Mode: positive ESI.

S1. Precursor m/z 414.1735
379.1358 999 C19H23O8+
397.1463 619 C19H25O9+
351.1408 531 C18H23O7+
361.1252 507 C19H21O7+
333.1306 418 C18H21O6+
319.1150 342 C17H19O6+
379.1718 339
373.1243 268
301.1045 260 C17H17O5+
347.1097 260 C18H19O7+
365.1201 255 C18H21O8+
382.1465 250 C18H24NO8+
396.1628 244 C19H26NO8+
273.1094 237 C16H17O4+
What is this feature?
The ion is C19H28NO9+. (p = 1.00). tR 4.0 min.

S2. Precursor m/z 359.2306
359.2296 999 C21H31N2O3+ (precursor)
205.1316 458 C12H17N2O+
161.0946 149 C11H13O+
149.0947 136 C10H13O+
164.1055 132 C10H14NO+
133.1000 106 C10H13+
135.0793 96 C9H11O+
176.1054 80 C11H14NO+
196.1314 75 C11H18NO2+
122.0954 71 C8H12N+
178.1210 70 C11H16NO+
341.2200 54 C21H29N2O2+
160.1105 46 C11H14N+
251.1366 42 C13H19N2O3+
What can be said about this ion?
The ion is C21H31N2O3+. (p = 0.93). tR 4.5 min.

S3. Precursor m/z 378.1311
378.1303 999 C22H20NO5+ (precursor)
158.0586 340 C10H8NO+
360.1198 64 C22H18NO4+
348.0839 62 C20H14NO5+
220.0710 56 C12H12O4+•
346.1057 56
330.0733 52 C20H12NO4+
363.1064 26
360.1433 25
205.0476 21 C11H9O4+
345.0965 21
185.1632 20
346.1262 17
318.1299 15
Annotation?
The ion is C22H20NO5+. (p = 0.94). tR 4.2 min.

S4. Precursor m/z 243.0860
243.0856 999 C12H11N4O2+ (precursor)
172.0854 303 C10H10N3+
216.0749 296 C11H10N3O2+
198.0645 81 C11H8N3O+
165.0896 60
200.0799 34 C11H10N3O+
193.0842 34
151.0741 32
211.0947 30
147.0792 26
169.0845 23
123.0794 20
183.1000 19
170.0699 17 C10H8N3+
Which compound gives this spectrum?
[M+H]+ of C12H10N4O2. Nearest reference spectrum lumichrome, Cc1cc2nc3c(=O)[nH]c(=O)[nH]c3nc2cc1C; the fit is partial, so an isomer is as likely. tR 4.4 min.

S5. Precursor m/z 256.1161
224.0897 999 C11H14NO4+
196.0950 412 C10H14NO3+
192.0638 398 C10H10NO3+
164.0692 179 C9H10NO2+
136.0745 124 C8H10NO+
182.0796 87 C9H12NO3+
256.1158 77 C12H18NO5+ (precursor)
168.1005 66 C9H14NO2+
122.0590 63 C7H8NO+
150.0535 45 C8H8NO2+
238.1203 42
150.0901 38
178.0847 34
210.1106 28
Best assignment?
Ion C12H18NO5+, likely [M+H]+ of C12H17NO5; structure open. (p = 0.93). tR 3.9 min.
Possible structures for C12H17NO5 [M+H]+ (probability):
COC(=O)CCC1(C)C=C(CC(=O)OC)NC1=O 8%
COC(=O)C=C1CNC(=O)C1(C)CCC(=O)OC 6%
COC(=O)CCC1C(=O)NC2(C)OC(=O)CC12C 4%
something else 82%

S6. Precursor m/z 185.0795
125.0586 999 C7H9O2+
153.0533 440 C8H9O3+
143.0690 292 C7H11O3+
157.0845 50 C8H13O3+
149.0947 21
155.0325 19
167.1052 18
135.0429 18
185.0793 18 C9H13O4+ (precursor)
171.0638 15
137.0221 14
139.0741 13
121.1002 13
166.0849 12
Annotation?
The ion is C9H13O4+. (p = 1.00). tR 4.6 min.

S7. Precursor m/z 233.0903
233.0898 999 C12H13N2O3+ (precursor)
147.0539 487 C8H7N2O+
173.0944 73
145.0998 63 C11H13+
161.0694 63 C9H9N2O+
187.1099 52
201.0638 50 C11H9N2O2+
159.0788 45 C11H11O+
159.1153 43
173.0580 39 C11H9O2+
131.0844 36 C10H11+
215.0680 33
215.1047 32
205.0845 28
What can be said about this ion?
Ion C12H13N2O3+, likely [M+H]+ of C12H12N2O3; structure open. (p = 0.89). tR 4.5 min.
Possible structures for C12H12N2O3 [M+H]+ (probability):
methyl 3-(4-oxoquinazolin-3-yl)propanoate, COC(=O)CCn1cnc2ccccc2c1=O 22%
something else 78%

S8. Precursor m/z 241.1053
167.0688 999 C9H11O3+
163.0739 125 C10H11O2+
181.0843 121 C10H13O3+
135.0793 68 C9H11O+
121.0638 63 C8H9O+
209.0790 62 C11H13O4+
149.0584 59 C9H9O2+
153.0897 55 C9H13O2+
200.1991 54
195.0997 51 C11H15O3+
241.1042 43 C12H17O5+ (precursor)
181.1207 43
223.1309 42
121.1002 39
Identity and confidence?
The ion is C12H17O5+. (p = 1.00). tR 4.4 min.

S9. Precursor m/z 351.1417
351.1399 999 C18H23O7+ (precursor)
333.1311 522 C18H21O6+
305.1347 473 C17H21O5+
287.1246 462 C17H19O4+
273.1085 366
319.1296 354
245.1146 340 C15H17O3+
227.1047 326 C15H15O2+
315.1192 320 C18H19O5+
259.1299 267 C16H19O3+
199.1100 266 C14H15O+
231.0993 265 C14H15O3+
291.1168 256
241.1197 252 C16H17O2+
What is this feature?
The ion is C18H23O7+. (p = 1.00). tR 4.2 min.

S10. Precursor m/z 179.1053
179.1051 999 C11H15O2+ (precursor)
133.1000 585 C10H13+
161.0946 270 C11H13O+
134.1033 114
163.1296 101
151.1105 88 C10H15O+
133.0635 77 C9H9O+
137.0948 76 C9H13O+
177.1453 69
121.0637 60 C8H9O+
151.0740 53 C9H11O2+
137.0586 50 C8H9O2+
161.0582 48
137.9861 43
Identity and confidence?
The ion is C11H15O2+. (p = 1.00). tR 4.2 min.

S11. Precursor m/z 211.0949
165.0896 999 C10H13O2+
193.0842 529 C11H13O3+
151.0740 464 C9H11O2+
147.0792 369 C10H11O+
211.0947 227 C11H15O4+ (precursor)
123.0794 164 C8H11O+
169.0844 130 C9H13O3+
137.0950 118 C9H13O+
175.0738 104 C11H11O2+
179.0687 102 C10H11O3+
183.0999 82 C10H15O3+
133.0638 76 C9H9O+
137.0585 63 C8H9O2+
129.0688 44 C10H9+
Identity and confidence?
Ion C11H15O4+, likely [M+H]+ of C11H14O4; structure open. (p = 0.85). tR 4.4 min.

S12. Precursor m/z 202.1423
167.1051 999 C10H15O2+
149.0947 989 C10H13O+
185.1155 208 C10H17O3+
131.0844 192 C10H11+
121.1002 185 C9H13+
125.0950 152 C8H13O+
184.1315 105 C10H18NO2+
139.1106 43 C9H15O+
138.1264 26
138.0620 21
156.1368 20
170.1159 19
129.0357 15
166.1214 12
Which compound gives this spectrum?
Ion C10H20NO3+, likely [M+NH4]+ of C10H16O3; structure open. (p = 0.95). tR 4.1 min.
Possible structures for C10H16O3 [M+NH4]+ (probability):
CC(=O)CCCCC1CCC(=O)O1 (in silico) 17%
CC(=O)CCC1CC(=O)OC1(C)C 3%
6,6-dimethyl-5-(2-oxopropyl)oxan-2-one, CC(=O)CC1CCC(=O)OC1(C)C 3%
something else 77%

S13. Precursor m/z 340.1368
340.1355 999 C16H22NO7+ (precursor)
280.1517 698
322.1256 612 C16H20NO6+
308.1102 552 C15H18NO6+
290.0996 407 C15H16NO5+
280.1154 364 C14H18NO5+
262.1041 325
322.1605 257
202.1206 247 C13H16NO+
262.1410 225 C15H20NO3+
294.1301 211 C15H20NO5+
202.0841 180 C12H12NO2+
305.1353 180
248.1253 179 C14H18NO3+
Best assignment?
Ion C16H22NO7+, likely [M+H]+ of C16H21NO7; structure open. (p = 0.83). tR 3.9 min.

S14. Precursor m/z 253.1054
211.0946 999 C11H15O4+
253.1043 592 C13H17O5+ (precursor)
221.0899 555
193.0842 359 C11H13O3+
175.0739 175 C11H11O2+
147.0792 162 C10H11O+
207.0999 143 C12H15O3+
235.1307 139
165.0895 127 C10H13O2+
147.1156 117 C11H15+
235.0947 117 C13H15O4+
193.0954 110
221.0789 108 C12H13O4+
175.1102 101 C12H15O+
What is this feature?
The ion is C13H17O5+. (p = 1.00). tR 4.6 min.

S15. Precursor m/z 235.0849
235.0845 999 C15H11N2O+ (precursor)
207.0898 198 C14H11N2+
206.0820 159 C14H10N2+•
175.0738 11
203.0322 9
175.1102 7
189.0895 7
147.0791 6
217.1204 6
179.1052 6
Identity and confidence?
Ion C15H11N2O+, likely [M+H]+ of C15H10N2O; structure open. (p = 0.97). tR 4.4 min.

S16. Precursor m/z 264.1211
204.0999 999 C12H14NO2+
264.1205 638 C14H18NO4+ (precursor)
186.0896 136 C12H12NO+
232.0945 76 C13H14NO3+
246.1091 68
160.0742 62 C10H10NO+
223.0926 43
176.1057 36
182.1160 30
190.0844 29
204.0638 27
219.0995 25
218.1137 23
177.0891 21
Best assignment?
The ion is C14H18NO4+. (p = 1.00). tR 4.5 min.

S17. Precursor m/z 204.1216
137.0584 999 C8H9O2+
187.0948 170 C9H15O4+
169.0844 101 C9H13O3+
173.0793 97 C8H13O4+
155.0689 79 C8H11O3+
127.0743 21
163.0376 16
141.0898 15
What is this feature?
The ion is C9H18NO4+. (p = 1.00). tR 3.9 min.

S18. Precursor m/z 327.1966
327.1955 999 C18H31O3S+ (precursor)
309.1854 412 C18H29O2S+
141.0356 286 C7H9OS+
277.1596 206 C17H25OS+
249.1649 162 C16H25S+
145.0999 159 C11H13+
173.0616 159 C8H13O2S+
241.1235 156 C13H21O2S+
235.1493 144 C15H23S+
295.1700 129 C17H27O2S+
131.0844 125 C10H11+
171.0459 116 C8H11O2S+
249.1100 111
201.1619 105 C15H21+
Which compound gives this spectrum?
Best ion formula, uncertain: C18H31O3S+. (p = 0.72). tR 4.4 min.

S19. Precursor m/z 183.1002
123.0794 999 C8H11O+
151.0740 274 C9H11O2+
183.0999 122 C10H15O3+ (precursor)
137.0949 120 C9H13O+
165.0896 101 C10H13O2+
154.9889 45
147.0791 43 C10H11O+
123.0431 38
151.0377 28
155.1053 25
133.0636 25
137.0586 23
141.0899 23
123.1158 22
What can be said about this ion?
The ion is C10H15O3+. (p = 1.00). tR 4.3 min.

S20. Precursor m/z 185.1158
149.0948 999 C10H13O+
167.1052 593 C10H15O2+
121.1002 331 C9H13+
139.0742 173 C8H11O2+
131.0844 158 C10H11+
139.1105 100 C9H15O+
167.0688 97
121.0639 84 C8H9O+
125.0950 79 C8H13O+
125.0586 72 C7H9O2+
185.1153 67 C10H17O3+ (precursor)
123.0794 57 C8H11O+
171.0273 51
153.0534 40
What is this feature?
The ion is C10H17O3+. (p = 1.00). tR 4.4 min.

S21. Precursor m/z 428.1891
393.1512 999 C20H25O8+
411.1616 680 C20H27O9+
375.1409 489 C20H23O7+
347.1458 417 C19H23O6+
393.1151 389
365.1564 386 C19H25O7+
333.1306 385 C18H21O6+
411.1258 363
387.1390 358
361.1250 352 C19H21O7+
379.1357 335 C19H23O8+
428.1859 313 C20H30NO9+ (precursor)
315.1205 278 C18H19O5+
287.1251 245 C17H19O4+
What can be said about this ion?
The ion is C20H30NO9+. (p = 1.00). tR 4.5 min.

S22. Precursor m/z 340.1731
340.1726 999 C17H26NO6+ (precursor)
294.1676 679 C16H24NO4+
175.1103 245 C12H15O+
203.1049 228 C13H15O2+
202.1209 160 C13H16NO+
262.1416 154 C15H20NO3+
207.1362 144 C13H19O2+
234.1469 143 C14H20NO2+
280.1520 103 C15H22NO4+
308.1467 100 C16H22NO5+
161.0947 99 C11H13O+
166.0849 84 C9H12NO2+
230.1156 82 C14H16NO2+
235.1309 65 C14H19O3+
Which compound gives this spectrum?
Ion C17H26NO6+, likely [M+H]+ of C17H25NO6; structure open. (p = 0.97). tR 4.4 min.

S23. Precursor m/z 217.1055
125.0587 999 C7H9O2+
153.0533 694 C8H9O3+
143.0691 196 C7H11O3+
157.0845 167 C8H13O3+
157.0997 85
143.0841 66
171.1153 65
185.0791 61 C9H13O4+
171.0634 41 C8H11O4+
129.0686 40
189.0892 39
171.0790 39
133.1004 37
199.1099 37
What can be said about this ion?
Ion C10H17O5+, likely [M+H]+ of C10H16O5; structure open. (p = 0.93). tR 4.6 min.
Possible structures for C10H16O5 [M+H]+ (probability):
dimethyl 4-oxooctanedioate, COC(=O)CCCC(=O)CCC(=O)OC 6%
dimethyl 3-acetylhexanedioate, COC(=O)CCC(CC(=O)OC)C(C)=O 4%
something else 90%

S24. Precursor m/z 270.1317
196.0950 999 C10H14NO3+
180.1002 302 C10H14NO2+
210.1104 290 C11H16NO3+
270.1312 239 C13H20NO5+ (precursor)
238.1050 178 C12H16NO4+
136.0745 164 C8H10NO+
154.0849 110 C8H12NO2+
178.0847 47 C10H12NO2+
164.0692 47 C9H10NO2+
152.1056 42 C9H14NO+
150.0899 42 C9H12NO+
124.0746 34
193.0839 34
253.1048 32
Identity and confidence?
The ion is C13H20NO5+. (p = 1.00). tR 4.5 min.

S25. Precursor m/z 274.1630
239.1256 999 C13H19O4+
193.1205 798 C12H17O2+
221.1151 593 C13H17O3+
211.1309 458 C12H19O3+
175.1102 281 C12H15O+
257.1361 242 C13H21O5+
151.1104 231 C10H15O+
147.1155 169 C11H15+
203.1048 161 C13H15O2+
169.1208 84 C10H17O2+
165.1259 83 C11H17O+
274.1628 80 C13H24NO5+ (precursor)
183.1362 70 C11H19O2+
123.1158 57 C9H15+
What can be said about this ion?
The ion is C13H24NO5+. (p = 1.00). tR 4.2 min.

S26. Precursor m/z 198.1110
124.0747 999 C7H10NO+
198.1107 347 C10H16NO3+ (precursor)
138.0902 270 C8H12NO+
166.0849 114 C9H12NO2+
180.1085 27
152.1057 25
149.0585 18
134.1035 17
180.1002 16
121.0639 14
120.0800 12
170.1160 11
136.1191 10
156.9892 10
Identity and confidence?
Ion C10H16NO3+, likely [M+H]+ of C10H15NO3; structure open. (p = 0.73). tR 4.3 min.

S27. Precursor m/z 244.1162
212.0898 999 C10H14NO4+
184.0952 709 C9H14NO3+
124.0746 184 C7H10NO+
156.1005 140 C8H14NO2+
152.0691 84 C8H10NO2+
244.1160 32 C11H18NO5+ (precursor)
148.0391 31
148.0319 27
141.0897 26
123.0792 25
167.0686 23
148.0458 23
148.0254 18
152.0771 18
Which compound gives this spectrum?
Ion C11H18NO5+, likely [M+H]+ of C11H17NO5; structure open. Likely class: Carboxylic acids and derivatives. (p = 0.96). tR 4.0 min.

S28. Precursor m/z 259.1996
146.1163 999 C7H16NO2+
259.1992 119 C13H27N2O3+ (precursor)
199.1786 75 C11H23N2O+
155.0688 41
181.0845 31
135.0793 27
163.0740 25
199.1097 24
195.0999 22
171.1151 22
213.0898 21
148.0332 19
157.0997 18
125.0952 18
Best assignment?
Ion C13H27N2O3+, likely [M+H]+ of C13H26N2O3; structure open. (p = 0.98). tR 4.2 min.

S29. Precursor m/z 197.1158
179.1050 999 C11H15O2+
197.1154 797 C11H17O3+ (precursor)
133.1000 349 C10H13+
161.0947 318 C11H13O+
151.1104 63 C10H15O+
131.0844 32 C10H11+
135.1157 29 C10H15+
165.0531 20
146.0713 16
121.0638 14 C8H9O+
143.0843 12 C11H11+
123.1158 12 C9H15+
123.0430 11 C7H7O2+
Identity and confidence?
Formula C11H16O3, ion [M+H]+. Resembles Loliolide (CC1(C)CC(O)CC2(C)OC(=O)C=C12) but not peak for peak; possibly an isomer. tR 4.1 min.

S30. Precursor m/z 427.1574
427.1538 999 C20H27O10+ (precursor)
391.1358 696 C20H23O8+
377.1206 655 C19H21O8+
409.1465 613 C20H25O9+
331.1144 595 C18H19O6+
363.1404 594 C19H23O7+
303.1200 555 C17H19O5+
349.1238 546
285.1094 474 C17H17O4+
345.1303 469 C19H21O6+
317.0981 376
271.0941 353
317.1347 350 C18H21O5+
313.1039 349 C18H17O5+
What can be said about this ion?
Ion C20H27O10+, likely [M+H]+ of C20H26O10; structure open. (p = 0.96). tR 4.1 min.

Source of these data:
Acquired on: Orbitrap Fusion
Preparation in this study: Positive mode LC-MS/MS on an Orbitrap Fusion; MS2 acquisition.
This injection: method: positive mode, MS2, Orbitrap Fusion
Study: DOM Interlab-LCMS 2021 - lab20
Tags: Marine DOM, algal extracts, interlab study
